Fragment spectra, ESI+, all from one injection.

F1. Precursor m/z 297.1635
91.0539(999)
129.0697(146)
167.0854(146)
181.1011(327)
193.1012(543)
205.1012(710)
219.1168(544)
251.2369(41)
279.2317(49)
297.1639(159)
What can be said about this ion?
Composition C23H21+; not identified further. Estimated probability 0.94. RT = 14.4 min.
Assigned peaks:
  91.0539: C7H7+
  129.0697: C10H9+
  167.0854: C13H11+
  181.1011: C14H13+
  193.1012: C15H13+
  205.1012: C16H13+ loss of C7H8
  219.1168: C17H15+ loss of C6H6
  297.1639: precursor

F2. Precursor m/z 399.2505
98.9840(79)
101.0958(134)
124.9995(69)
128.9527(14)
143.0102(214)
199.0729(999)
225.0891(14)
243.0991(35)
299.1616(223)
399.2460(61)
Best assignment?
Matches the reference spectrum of Tri(butoxyethyl)phosphate. Formula C18H39O7P, ion [M+H]+, structure C(COCCCC)OP(=O)(OCCOCCCC)OCCOCCCC. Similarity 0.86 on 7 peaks. RT = 13.1 min.
Assigned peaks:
  98.9840: H4O4P+
  101.0958: C6H13O+ (piece *CCOCCCC)
  124.9995: C2H6O4P+
  143.0102: C2H8O5P+
  199.0729: C6H16O5P+
  225.0891: C8H18O5P+
  243.0991: C8H20O6P+
  299.1616: C12H28O6P+ (piece *OP(=O)(OCCOCCCC)OCCOCCCC)
  399.2460: precursor

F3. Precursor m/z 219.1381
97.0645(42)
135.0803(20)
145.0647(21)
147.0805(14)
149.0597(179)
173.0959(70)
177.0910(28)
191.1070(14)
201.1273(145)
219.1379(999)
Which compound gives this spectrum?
Composition C14H19O2+; not identified further. Estimated probability 1.00. RT = 11.5 min.
Assigned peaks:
  97.0645: C6H9O+
  135.0803: C9H11O+ loss of C5H8O
  145.0647: C10H9O+ loss of C4H10O
  147.0805: C10H11O+ loss of C4H8O
  149.0597: C9H9O2+ loss of C5H10
  173.0959: C12H13O+ loss of C2H6O
  177.0910: C11H13O2+ loss of C3H6
  191.1070: C12H15O2+ loss of C2H4
  201.1273: C14H17O+ loss of H2O
  219.1379: precursor

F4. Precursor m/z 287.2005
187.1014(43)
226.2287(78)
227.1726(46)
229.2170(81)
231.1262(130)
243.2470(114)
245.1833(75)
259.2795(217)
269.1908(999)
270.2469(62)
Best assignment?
Composition C19H27O2+; not identified further. Estimated probability 0.90. RT = 11.5 min.
Candidates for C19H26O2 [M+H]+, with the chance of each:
  androst-5-ene-3,17-dione, CC12CCC3C(CC=C4CC(=O)CCC43C)C1CCC2=O: 0.10
  1 androstenedione, CC12CCC3C(CCC4CC(=O)C=CC43C)C1CCC2=O: 0.04
  CCC12CCC3C4CCC(=O)C=C4CCC3C1CCC2=O: 0.04
  other: 0.82
Assigned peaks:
  269.1908: C19H25O+ loss of H2O

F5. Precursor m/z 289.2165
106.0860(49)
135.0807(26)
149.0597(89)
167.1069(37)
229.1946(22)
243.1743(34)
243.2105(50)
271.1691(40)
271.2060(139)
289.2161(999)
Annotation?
Composition C19H29O2+; not identified further. Estimated probability 1.00. RT = 11.9 min.
Assigned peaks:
  135.0807: C9H11O+
  149.0597: C9H9O2+
  167.1069: C10H15O2+
  229.1946: C17H25+ loss of C2H4O2
  243.1743: C17H23O+ loss of C2H6O
  243.2105: C18H27+ loss of CH2O2
  271.2060: C19H27O+ loss of H2O
  289.2161: precursor

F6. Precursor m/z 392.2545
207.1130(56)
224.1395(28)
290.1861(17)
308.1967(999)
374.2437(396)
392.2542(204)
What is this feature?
C21H34N3O4+; most likely C21H33N3O4 as [M+H]+. No structure assigned. Estimated probability 0.99. RT = 9.7 min.
Candidates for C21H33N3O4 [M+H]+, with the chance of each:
  CC(C)(C)C(=O)Nc1cc(NC(=O)C(C)(C)C)c(O)c(NC(=O)C(C)(C)C)c1 (in silico): 0.04
  CC(C)CC(=O)Nc1cc(NC(=O)CC(C)C)c(O)c(NC(=O)CC(C)C)c1 (in silico): 0.04
  CCCCC(=O)Nc1cc(NC(=O)CCCC)c(O)c(NC(=O)CCCC)c1 (in silico): 0.03
  other: 0.89
Assigned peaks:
  207.1130: C11H15N2O2+
  308.1967: C16H26N3O3+ loss of C5H8O
  374.2437: C21H32N3O3+ loss of H2O
  392.2542: precursor

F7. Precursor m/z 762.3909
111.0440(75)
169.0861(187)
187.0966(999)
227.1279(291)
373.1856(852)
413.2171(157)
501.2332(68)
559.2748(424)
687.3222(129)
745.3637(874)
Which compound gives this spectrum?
Composition C36H60NO16+; not identified further. Estimated probability 0.97. RT = 9.2 min.
Assigned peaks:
  111.0440: C6H7O2+
  169.0861: C9H13O3+
  187.0966: C9H15O4+
  227.1279: C12H19O4+
  373.1856: C18H29O8+
  413.2171: C21H33O8+
  501.2332: C24H37O11+
  559.2748: C27H43O12+
  687.3222: C33H51O15+ loss of C3H9NO
  745.3637: C36H57O16+ loss of NH3

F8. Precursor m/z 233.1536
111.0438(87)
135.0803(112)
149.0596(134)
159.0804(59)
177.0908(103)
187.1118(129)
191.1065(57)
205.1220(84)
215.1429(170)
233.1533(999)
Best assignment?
C15H21O2+; most likely C15H20O2 as [M+H]+. No structure assigned. Estimated probability 0.88. RT = 11.5 min.
Assigned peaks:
  111.0438: C6H7O2+
  135.0803: C9H11O+ loss of C6H10O
  149.0596: C9H9O2+ loss of C6H12
  159.0804: C11H11O+ loss of C4H10O
  177.0908: C11H13O2+ loss of C4H8
  187.1118: C13H15O+ loss of C2H6O
  191.1065: C12H15O2+ loss of C3H6
  205.1220: C13H17O2+ loss of C2H4
  215.1429: C15H19O+ loss of H2O
  233.1533: precursor

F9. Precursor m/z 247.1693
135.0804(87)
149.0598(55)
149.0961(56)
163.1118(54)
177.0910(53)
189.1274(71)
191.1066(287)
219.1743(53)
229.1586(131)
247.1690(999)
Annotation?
Composition C16H23O2+; not identified further. Estimated probability 1.00. RT = 9.5 min.
Assigned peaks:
  135.0804: C9H11O+
  149.0598: C9H9O2+ loss of C7H14
  149.0961: C10H13O+ loss of C6H10O
  163.1118: C11H15O+ loss of C5H8O
  177.0910: C11H13O2+ loss of C5H10
  189.1274: C13H17O+ loss of C3H6O
  191.1066: C12H15O2+ loss of C4H8
  219.1743: C15H23O+ loss of CO
  229.1586: C16H21O+ loss of H2O
  247.1690: precursor

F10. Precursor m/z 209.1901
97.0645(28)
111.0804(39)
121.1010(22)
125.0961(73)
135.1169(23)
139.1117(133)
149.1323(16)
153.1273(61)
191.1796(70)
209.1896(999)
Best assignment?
Composition C14H25O+; not identified further. Estimated probability 1.00. RT = 13.1 min.
Assigned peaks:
  97.0645: C6H9O+
  111.0804: C7H11O+ loss of C7H14
  121.1010: C9H13+ loss of C5H12O
  125.0961: C8H13O+ loss of C6H12
  135.1169: C10H15+ loss of C4H10O
  139.1117: C9H15O+ loss of C5H10
  149.1323: C11H17+ loss of C3H8O
  153.1273: C10H17O+ loss of C4H8
  191.1796: C14H23+ loss of H2O
  209.1896: precursor

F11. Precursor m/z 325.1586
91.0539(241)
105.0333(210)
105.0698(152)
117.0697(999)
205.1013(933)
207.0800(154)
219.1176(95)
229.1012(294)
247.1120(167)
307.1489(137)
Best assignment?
Composition C24H21O+; not identified further. Estimated probability 0.95. RT = 12.8 min.
Assigned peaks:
  91.0539: C7H7+
  105.0333: C7H5O+
  105.0698: C8H9+
  117.0697: C9H9+
  205.1013: C16H13+
  207.0800: C15H11O+
  219.1176: C17H15+
  229.1012: C18H13+ loss of C6H8O
  247.1120: C18H15O+ loss of C6H6
  307.1489: C24H19+ loss of H2O

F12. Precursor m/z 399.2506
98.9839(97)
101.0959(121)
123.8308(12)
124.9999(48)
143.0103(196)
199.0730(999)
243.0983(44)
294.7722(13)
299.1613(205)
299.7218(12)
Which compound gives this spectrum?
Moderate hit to Tri(butoxyethyl)phosphate, CCCCOCCOP(=O)(OCCOCCCC)OCCOCCCC; C18H39O7P as [M+H]+. The formula is firmer than the structure. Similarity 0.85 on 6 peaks. RT = 11.0 min.
Assigned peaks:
  98.9839: H4O4P+
  101.0959: C6H13O+
  124.9999: C2H6O4P+
  143.0103: C2H8O5P+
  199.0730: C6H16O5P+
  243.0983: C8H20O6P+
  299.1613: C12H28O6P+

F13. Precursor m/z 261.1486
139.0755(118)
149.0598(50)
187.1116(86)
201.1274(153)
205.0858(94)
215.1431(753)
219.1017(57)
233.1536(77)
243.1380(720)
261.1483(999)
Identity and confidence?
C16H21O3+; most likely C16H20O3 as [M+H]+. No structure assigned. Estimated probability 0.86. RT = 9.5 min.
Assigned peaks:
  139.0755: C8H11O2+
  149.0598: C9H9O2+
  187.1116: C13H15O+ loss of C3H6O2
  201.1274: C14H17O+ loss of C2H4O2
  205.0858: C12H13O3+ loss of C4H8
  215.1431: C15H19O+ loss of CH2O2
  219.1017: C13H15O3+ loss of C3H6
  233.1536: C15H21O2+ loss of CO
  243.1380: C16H19O2+ loss of H2O
  261.1483: precursor

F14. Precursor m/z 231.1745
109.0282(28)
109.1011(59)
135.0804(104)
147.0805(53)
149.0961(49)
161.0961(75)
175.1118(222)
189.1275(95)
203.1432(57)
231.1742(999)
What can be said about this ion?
Composition C16H23O+; not identified further. Estimated probability 0.99. RT = 9.2 min.
Assigned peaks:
  109.1011: C8H13+
  135.0804: C9H11O+ loss of C7H12
  147.0805: C10H11O+ loss of C6H12
  149.0961: C10H13O+ loss of C6H10
  161.0961: C11H13O+ loss of C5H10
  175.1118: C12H15O+ loss of C4H8
  189.1275: C13H17O+ loss of C3H6
  203.1432: C14H19O+ loss of C2H4
  231.1742: precursor

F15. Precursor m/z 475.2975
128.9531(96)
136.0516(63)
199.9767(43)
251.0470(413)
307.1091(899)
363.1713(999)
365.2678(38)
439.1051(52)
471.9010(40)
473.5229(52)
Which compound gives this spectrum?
C28H44O4P+; most likely C28H43O4P as [M+H]+. No structure assigned. Estimated probability 0.97. RT = 11.6 min.
Candidates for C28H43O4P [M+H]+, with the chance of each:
  bis(2,4-ditert-butylphenyl) hydrogen phosphate, CC(C)(C)c1ccc(OP(=O)(O)Oc2ccc(C(C)(C)C)cc2C(C)(C)C)c(C(C)(C)C)c1: 0.35
  other: 0.65
Assigned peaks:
  251.0470: C12H12O4P+
  307.1091: C16H20O4P+
  363.1713: C20H28O4P+

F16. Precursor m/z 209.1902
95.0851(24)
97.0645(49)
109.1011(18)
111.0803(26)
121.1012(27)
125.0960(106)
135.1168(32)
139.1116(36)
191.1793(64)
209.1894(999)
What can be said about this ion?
Composition C14H25O+; not identified further. Estimated probability 1.00. RT = 14.1 min.
Assigned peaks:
  95.0851: C7H11+
  97.0645: C6H9O+
  109.1011: C8H13+
  111.0803: C7H11O+ loss of C7H14
  121.1012: C9H13+ loss of C5H12O
  125.0960: C8H13O+ loss of C6H12
  135.1168: C10H15+ loss of C4H10O
  139.1116: C9H15O+ loss of C5H10
  191.1793: C14H23+ loss of H2O
  209.1894: precursor

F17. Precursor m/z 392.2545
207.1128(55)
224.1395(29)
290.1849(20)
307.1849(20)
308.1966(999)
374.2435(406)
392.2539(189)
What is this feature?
Composition C21H34N3O4+; not identified further. Class: Benzene and substituted derivatives. Estimated probability 1.00. RT = 11.0 min.
Assigned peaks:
  207.1128: C11H15N2O2+
  308.1966: C16H26N3O3+ loss of C5H8O
  374.2435: C21H32N3O3+ loss of H2O
  392.2539: precursor

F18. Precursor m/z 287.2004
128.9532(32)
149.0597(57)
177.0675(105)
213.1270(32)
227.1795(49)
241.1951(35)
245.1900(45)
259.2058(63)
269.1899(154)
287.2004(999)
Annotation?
Composition C19H27O2+; not identified further. Estimated probability 1.00. RT = 12.5 min.
Assigned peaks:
  149.0597: C9H9O2+
  213.1270: C15H17O+ loss of C4H10O
  227.1795: C17H23+ loss of C2H4O2
  241.1951: C18H25+ loss of CH2O2
  245.1900: C17H25O+ loss of C2H2O
  259.2058: C18H27O+ loss of CO
  269.1899: C19H25O+ loss of H2O
  287.2004: precursor

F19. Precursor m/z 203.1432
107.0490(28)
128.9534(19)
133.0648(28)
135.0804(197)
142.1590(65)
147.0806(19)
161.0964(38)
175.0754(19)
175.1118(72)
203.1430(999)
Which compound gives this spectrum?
Composition C14H19O+; not identified further. Estimated probability 0.99. RT = 9.5 min.
Assigned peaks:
  107.0490: C7H7O+ loss of C7H12
  133.0648: C9H9O+ loss of C5H10
  135.0804: C9H11O+ loss of C5H8
  147.0806: C10H11O+ loss of C4H8
  161.0964: C11H13O+ loss of C3H6
  175.1118: C12H15O+ loss of C2H4
  203.1430: precursor

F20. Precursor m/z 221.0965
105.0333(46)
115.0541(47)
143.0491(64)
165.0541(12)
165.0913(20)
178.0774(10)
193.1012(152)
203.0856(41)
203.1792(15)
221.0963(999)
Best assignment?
Composition C16H13O+; not identified further. Estimated probability 1.00. RT = 9.4 min.
Assigned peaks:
  105.0333: C7H5O+
  115.0541: C9H7+
  143.0491: C10H7O+ loss of C6H6
  193.1012: C15H13+ loss of CO
  203.0856: C16H11+ loss of H2O
  221.0963: precursor

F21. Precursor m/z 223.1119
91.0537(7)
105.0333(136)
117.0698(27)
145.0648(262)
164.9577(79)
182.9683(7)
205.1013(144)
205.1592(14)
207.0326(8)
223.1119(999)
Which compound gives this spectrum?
C16H15O+; most likely C16H14O as [M+H]+. No structure assigned. Estimated probability 0.92. RT = 9.6 min.
Candidates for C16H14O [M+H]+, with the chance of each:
  Dypnone, CC(=CC(=O)c1ccccc1)c1ccccc1: 0.27
  2-methyl-1,3-diphenylprop-2-en-1-one, CC(=Cc1ccccc1)C(=O)c1ccccc1: 0.04
  other: 0.69
Assigned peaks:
  105.0333: C7H5O+
  117.0698: C9H9+
  145.0648: C10H9O+ loss of C6H6
  205.1013: C16H13+ loss of H2O
  223.1119: precursor

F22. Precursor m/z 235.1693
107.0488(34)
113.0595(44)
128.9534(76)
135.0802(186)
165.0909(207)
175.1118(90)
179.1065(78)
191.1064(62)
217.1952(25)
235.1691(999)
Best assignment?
Composition C15H23O2+; not identified further. Estimated probability 1.00. RT = 11.0 min.
Assigned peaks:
  107.0488: C7H7O+
  113.0595: C6H9O2+
  135.0802: C9H11O+
  165.0909: C10H13O2+ loss of C5H10
  175.1118: C12H15O+ loss of C3H8O
  179.1065: C11H15O2+ loss of C4H8
  191.1064: C12H15O2+ loss of C3H8
  235.1691: precursor

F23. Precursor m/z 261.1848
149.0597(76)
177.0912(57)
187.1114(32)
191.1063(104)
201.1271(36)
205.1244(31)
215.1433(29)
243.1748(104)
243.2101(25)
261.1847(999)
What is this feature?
Composition C17H25O2+; not identified further. Estimated probability 0.98. RT = 13.7 min.
Assigned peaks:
  149.0597: C9H9O2+
  177.0912: C11H13O2+ loss of C6H12
  187.1114: C13H15O+ loss of C4H10O
  191.1063: C12H15O2+ loss of C5H10
  201.1271: C14H17O+ loss of C3H8O
  215.1433: C15H19O+ loss of C2H6O
  243.1748: C17H23O+ loss of H2O
  261.1847: precursor

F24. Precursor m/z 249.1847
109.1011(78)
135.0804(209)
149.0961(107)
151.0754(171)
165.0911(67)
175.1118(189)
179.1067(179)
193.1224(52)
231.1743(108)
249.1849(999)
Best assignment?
C16H25O2+; most likely C16H24O2 as [M+H]+. No structure assigned. Estimated probability 0.98. RT = 14.4 min.
Assigned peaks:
  109.1011: C8H13+
  135.0804: C9H11O+
  149.0961: C10H13O+
  151.0754: C9H11O2+ loss of C7H14
  165.0911: C10H13O2+ loss of C6H12
  175.1118: C12H15O+ loss of C4H10O
  179.1067: C11H15O2+ loss of C5H10
  193.1224: C12H17O2+ loss of C4H8
  231.1743: C16H23O+ loss of H2O
  249.1849: precursor

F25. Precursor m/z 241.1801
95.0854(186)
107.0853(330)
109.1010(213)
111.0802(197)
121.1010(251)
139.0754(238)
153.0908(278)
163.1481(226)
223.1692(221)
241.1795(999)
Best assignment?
Level 3: related to the [M+H-H2O]+ ion of 12-Hydroxy lauric acid, O=C(O)CCCCCCCCCCCO, with +C2H2O (+42.0106 Da). That gives C14H25O3+. The formula is firmer than the structure. RT = 8.7 min.
Assigned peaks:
  95.0854: C7H11+
  107.0853: C8H11+
  109.1010: C8H13+
  111.0802: C7H11O+
  121.1010: C9H13+
  139.0754: C8H11O2+
  153.0908: C9H13O2+ loss of C5H12O
  163.1481: C12H19+ loss of C2H6O3
  223.1692: C14H23O2+ loss of H2O
  241.1795: precursor

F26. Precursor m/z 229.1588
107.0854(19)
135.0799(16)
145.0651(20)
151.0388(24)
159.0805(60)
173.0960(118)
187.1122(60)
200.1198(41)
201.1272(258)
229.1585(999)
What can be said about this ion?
Composition C16H21O+; not identified further. Estimated probability 0.99. RT = 12.1 min.
Assigned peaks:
  107.0854: C8H11+
  135.0799: C9H11O+ loss of C7H10
  145.0651: C10H9O+ loss of C6H12
  159.0805: C11H11O+ loss of C5H10
  173.0960: C12H13O+ loss of C4H8
  187.1122: C13H15O+ loss of C3H6
  200.1198: C14H16O+•
  201.1272: C14H17O+ loss of C2H4
  229.1585: precursor

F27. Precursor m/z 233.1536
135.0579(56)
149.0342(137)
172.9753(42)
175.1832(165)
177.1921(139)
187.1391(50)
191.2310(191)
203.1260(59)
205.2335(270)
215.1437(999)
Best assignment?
Composition C15H21O2+; not identified further. Estimated probability 0.92. RT = 10.4 min.
Assigned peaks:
  215.1437: C15H19O+ loss of H2O

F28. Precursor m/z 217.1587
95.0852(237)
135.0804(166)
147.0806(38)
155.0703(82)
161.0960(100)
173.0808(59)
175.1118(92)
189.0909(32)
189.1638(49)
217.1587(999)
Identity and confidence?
Composition C15H21O+; not identified further. Estimated probability 0.97. RT = 11.7 min.
Assigned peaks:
  95.0852: C7H11+
  135.0804: C9H11O+ loss of C6H10
  147.0806: C10H11O+ loss of C5H10
  161.0960: C11H13O+ loss of C4H8
  175.1118: C12H15O+ loss of C3H6
  189.1638: C14H21+ loss of CO
  217.1587: precursor

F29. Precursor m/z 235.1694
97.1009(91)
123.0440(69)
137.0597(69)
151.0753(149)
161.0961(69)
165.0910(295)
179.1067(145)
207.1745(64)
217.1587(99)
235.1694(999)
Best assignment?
C15H23O2+; most likely C15H22O2 as [M+H]+. No structure assigned. Estimated probability 0.93. RT = 12.0 min.
Assigned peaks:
  97.1009: C7H13+
  123.0440: C7H7O2+
  137.0597: C8H9O2+ loss of C7H14
  151.0753: C9H11O2+ loss of C6H12
  161.0961: C11H13O+ loss of C4H10O
  165.0910: C10H13O2+ loss of C5H10
  179.1067: C11H15O2+ loss of C4H8
  207.1745: C14H23O+ loss of CO
  217.1587: C15H21O+ loss of H2O
  235.1694: precursor

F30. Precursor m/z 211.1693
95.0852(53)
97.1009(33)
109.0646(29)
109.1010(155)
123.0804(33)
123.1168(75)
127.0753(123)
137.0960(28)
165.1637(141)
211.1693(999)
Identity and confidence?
C13H23O2+; most likely C13H22O2 as [M+H]+. No structure assigned. Estimated probability 0.99. RT = 11.1 min.
Candidates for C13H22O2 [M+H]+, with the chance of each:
  2-heptyl-3,4-dimethyl-2H-furan-5-one, CCCCCCCC1OC(=O)C(C)=C1C: 0.17
  5-methyl-3-(5-methylheptyl)furan-2(5H)-one, CCC(C)CCCCC1=CC(C)OC1=O: 0.04
  3-nonylideneoxolan-2-one, CCCCCCCCC=C1CCOC1=O: 0.03
  other: 0.76
Assigned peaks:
  95.0852: C7H11+
  97.1009: C7H13+
  109.0646: C7H9O+
  109.1010: C8H13+
  123.0804: C8H11O+ loss of C5H12O
  123.1168: C9H15+ loss of C4H8O2
  127.0753: C7H11O2+ loss of C6H12
  137.0960: C9H13O+ loss of C4H10O
  165.1637: C12H21+ loss of CH2O2
  211.1693: precursor

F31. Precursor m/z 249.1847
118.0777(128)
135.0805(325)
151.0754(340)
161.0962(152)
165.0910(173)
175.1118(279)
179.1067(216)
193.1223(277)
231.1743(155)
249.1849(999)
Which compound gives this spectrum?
C16H25O2+; most likely C16H24O2 as [M+H]+. No structure assigned. Estimated probability 0.95. RT = 13.4 min.
Assigned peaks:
  118.0777: C9H10+•
  135.0805: C9H11O+
  151.0754: C9H11O2+ loss of C7H14
  161.0962: C11H13O+ loss of C5H12O
  165.0910: C10H13O2+ loss of C6H12
  175.1118: C12H15O+ loss of C4H10O
  179.1067: C11H15O2+ loss of C5H10
  193.1223: C12H17O2+ loss of C4H8
  231.1743: C16H23O+ loss of H2O
  249.1849: precursor

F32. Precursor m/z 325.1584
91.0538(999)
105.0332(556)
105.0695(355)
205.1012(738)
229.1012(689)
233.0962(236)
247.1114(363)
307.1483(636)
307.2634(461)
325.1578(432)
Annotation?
Ion formula probably C24H21O+. Estimated probability 0.78. RT = 14.5 min.
Assigned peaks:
  91.0538: C7H7+
  105.0332: C7H5O+
  105.0695: C8H9+
  205.1012: C16H13+
  229.1012: C18H13+ loss of C6H8O
  233.0962: C17H13O+ loss of C7H8
  247.1114: C18H15O+ loss of C6H6
  307.1483: C24H19+ loss of H2O
  325.1578: precursor

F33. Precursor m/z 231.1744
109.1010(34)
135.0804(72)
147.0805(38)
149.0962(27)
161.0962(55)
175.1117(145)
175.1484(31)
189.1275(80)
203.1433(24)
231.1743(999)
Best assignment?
Composition C16H23O+; not identified further. Estimated probability 0.99. RT = 12.3 min.
Assigned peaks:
  109.1010: C8H13+
  135.0804: C9H11O+ loss of C7H12
  147.0805: C10H11O+ loss of C6H12
  149.0962: C10H13O+ loss of C6H10
  161.0962: C11H13O+ loss of C5H10
  175.1117: C12H15O+ loss of C4H8
  175.1484: C13H19+ loss of C3H4O
  189.1275: C13H17O+ loss of C3H6
  203.1433: C14H19O+ loss of C2H4
  231.1743: precursor

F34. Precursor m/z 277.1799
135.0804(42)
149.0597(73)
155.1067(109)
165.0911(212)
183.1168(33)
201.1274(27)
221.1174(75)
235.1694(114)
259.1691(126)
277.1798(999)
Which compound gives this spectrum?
Composition C17H25O3+; not identified further. Estimated probability 0.98. RT = 11.9 min.
Assigned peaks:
  135.0804: C9H11O+
  149.0597: C9H9O2+
  155.1067: C9H15O2+
  165.0911: C10H13O2+
  183.1168: C14H15+ loss of C3H10O3
  201.1274: C14H17O+ loss of C3H8O2
  221.1174: C13H17O3+ loss of C4H8
  235.1694: C15H23O2+ loss of C2H2O
  259.1691: C17H23O2+ loss of H2O
  277.1798: precursor

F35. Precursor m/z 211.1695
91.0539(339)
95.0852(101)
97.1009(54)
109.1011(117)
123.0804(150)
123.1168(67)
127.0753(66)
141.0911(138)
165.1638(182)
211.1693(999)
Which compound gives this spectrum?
C13H23O2+; most likely C13H22O2 as [M+H]+. No structure assigned. Estimated probability 0.97. RT = 10.2 min.
Candidates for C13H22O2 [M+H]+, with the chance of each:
  2-heptyl-3,4-dimethyl-2H-furan-5-one, CCCCCCCC1OC(=O)C(C)=C1C: 0.18
  5-methyl-3-(5-methylheptyl)furan-2(5H)-one, CCC(C)CCCCC1=CC(C)OC1=O: 0.07
  other: 0.75
Assigned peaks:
  91.0539: C7H7+
  95.0852: C7H11+
  97.1009: C7H13+
  109.1011: C8H13+
  123.0804: C8H11O+ loss of C5H12O
  123.1168: C9H15+ loss of C4H8O2
  127.0753: C7H11O2+ loss of C6H12
  141.0911: C8H13O2+ loss of C5H10
  165.1638: C12H21+ loss of CH2O2
  211.1693: precursor

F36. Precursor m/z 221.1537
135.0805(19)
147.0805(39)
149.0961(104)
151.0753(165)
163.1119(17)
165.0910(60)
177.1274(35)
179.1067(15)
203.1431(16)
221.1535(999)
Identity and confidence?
Composition C14H21O2+; not identified further. Estimated probability 1.00. RT = 12.5 min.
Assigned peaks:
  135.0805: C9H11O+ loss of C5H10O
  147.0805: C10H11O+ loss of C4H10O
  149.0961: C10H13O+ loss of C4H8O
  151.0753: C9H11O2+ loss of C5H10
  163.1119: C11H15O+ loss of C3H6O
  165.0910: C10H13O2+ loss of C4H8
  177.1274: C12H17O+ loss of C2H4O
  179.1067: C11H15O2+ loss of C3H6
  203.1431: C14H19O+ loss of H2O
  221.1535: precursor

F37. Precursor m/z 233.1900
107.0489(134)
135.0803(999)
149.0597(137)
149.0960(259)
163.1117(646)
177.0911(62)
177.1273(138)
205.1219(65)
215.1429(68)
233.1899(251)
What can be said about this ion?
Composition C16H25O+; not identified further. Estimated probability 1.00. RT = 14.2 min.
Candidates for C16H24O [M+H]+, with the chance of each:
  6-ethoxy-1,1,4,4-tetramethyl-2,3-dihydronaphthalene, CCOc1ccc2c(c1)C(C)(C)CCC2(C)C: 0.06
  3-ethyl-5,5,8,8-tetramethyl-6,7-dihydronaphthalen-2-ol, CCc1cc2c(cc1O)C(C)(C)CCC2(C)C: 0.05
  other: 0.89
Assigned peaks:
  107.0489: C7H7O+
  135.0803: C9H11O+ loss of C7H14
  149.0960: C10H13O+ loss of C6H12
  163.1117: C11H15O+ loss of C5H10
  177.1273: C12H17O+ loss of C4H8
  233.1899: precursor

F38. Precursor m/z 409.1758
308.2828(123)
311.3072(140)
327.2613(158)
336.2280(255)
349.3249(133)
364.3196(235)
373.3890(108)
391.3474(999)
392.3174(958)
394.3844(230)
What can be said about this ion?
Unassigned. RT = 9.1 min

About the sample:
Species: Homo sapiens
Mass spectrometer: LTQ Orbitrap Velos
Sample: time: 36 h; treatment: mock infection (no virus); material: primary lung fibroblasts; method: lipidomics LC-MS/MS, positive mode, HSS T3, LTQ Orbitrap Velos
Title: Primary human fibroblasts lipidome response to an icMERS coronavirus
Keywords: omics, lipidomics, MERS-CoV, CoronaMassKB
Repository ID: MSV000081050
